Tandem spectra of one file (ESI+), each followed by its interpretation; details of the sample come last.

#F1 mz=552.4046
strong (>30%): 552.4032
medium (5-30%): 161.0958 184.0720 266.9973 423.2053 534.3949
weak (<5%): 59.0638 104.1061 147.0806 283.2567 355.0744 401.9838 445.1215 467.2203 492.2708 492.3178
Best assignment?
lysophosphatidylcholine; LPC 20:0; C28H58NO7P; [M+H]+. The spectrum gives chain length, not branching or attachment site. Retention time: 3.3 min.
Assigned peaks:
- 552.4032 precursor
- 534.3949 C28H57NO6P+ (H2O lost)
- 161.0958 C11H13O+
- 147.0806 C10H11O+

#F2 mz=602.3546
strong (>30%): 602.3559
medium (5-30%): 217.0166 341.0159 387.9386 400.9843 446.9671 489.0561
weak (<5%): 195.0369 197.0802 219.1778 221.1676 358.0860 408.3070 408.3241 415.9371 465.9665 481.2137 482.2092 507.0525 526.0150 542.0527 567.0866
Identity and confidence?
No confident match or formula. Retention time: 3.2 min.

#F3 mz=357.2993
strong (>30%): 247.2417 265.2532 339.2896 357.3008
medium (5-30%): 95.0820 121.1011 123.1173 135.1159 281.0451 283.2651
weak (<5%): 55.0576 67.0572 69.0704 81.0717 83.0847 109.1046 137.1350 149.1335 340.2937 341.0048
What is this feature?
Tentative: MG 18:1 (C21H40O4, [M+H]+). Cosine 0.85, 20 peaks. Retention time: 2.8 min.
Assigned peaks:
- 357.3008 precursor
- 339.2896 C21H39O3+ (H2O lost)
- 283.2651 C18H35O2+ (C3H6O2 lost)
- 265.2532 C18H33O+ (C3H8O3 lost)
- 247.2417 C18H31+
- 149.1335 C11H17+
- 123.1173 C9H15+
- 121.1011 C9H13+
- 83.0847 C6H11+
- 69.0704 C5H9+

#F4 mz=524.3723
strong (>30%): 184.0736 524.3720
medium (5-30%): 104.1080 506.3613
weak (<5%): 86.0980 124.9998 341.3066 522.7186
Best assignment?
LPC 18:0, C26H54NO7P, [M+H]+; lysophosphatidylcholine by its class-specific fragments. Retention time: 2.4 min.
Assigned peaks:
- 524.3720 precursor
- 506.3613 C26H53NO6P+ (H2O lost)
- 341.3066 C21H41O3+
- 184.0736 C5H15NO4P+
- 124.9998 C2H6O4P+
- 104.1080 C5H14NO+

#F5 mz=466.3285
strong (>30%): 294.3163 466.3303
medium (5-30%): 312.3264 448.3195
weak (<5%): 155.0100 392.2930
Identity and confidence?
Likely formula C23H48NO6P ([M+H]+, ion C23H49NO6P+). Likely class: Glycerophospholipids. Estimated probability 0.98. Retention time: 2.8 min.
Assigned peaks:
- 466.3303 precursor
- 448.3195 C23H47NO5P+ (H2O lost)
- 392.2930 C20H43NO4P+ (C3H6O2 lost)
- 312.3264 C20H42NO+
- 294.3163 C20H40N+
- 155.0100 C3H8O5P+

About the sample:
Organism listed for the study: Homo sapiens/Rattus norvegicus
Sample metadata: method: QTOF positive mode
Dataset: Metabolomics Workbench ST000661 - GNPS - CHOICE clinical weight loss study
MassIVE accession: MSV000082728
